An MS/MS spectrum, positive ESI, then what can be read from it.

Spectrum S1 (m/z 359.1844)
163.076 100 C10H11O2+ loss of C11H16O3
105.034 43 C7H5O+
149.060 33 C9H9O2+
199.133 13 C11H19O3+ loss of C10H8O2
107.084 9 C8H11+
150.063 9
164.076 9
203.132 9
210.157 7
235.131 7 C14H19O3+ loss of C7H8O2
208.130 6
123.116 6 C9H15+
163.018 6
300.114 6
Annotation: Composition C21H27O5+; not identified further. It comes off at 326 s.

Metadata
Species: Homo sapiens
Mass spectrometer: maXis
Sample metadata: material: skin swab
Project: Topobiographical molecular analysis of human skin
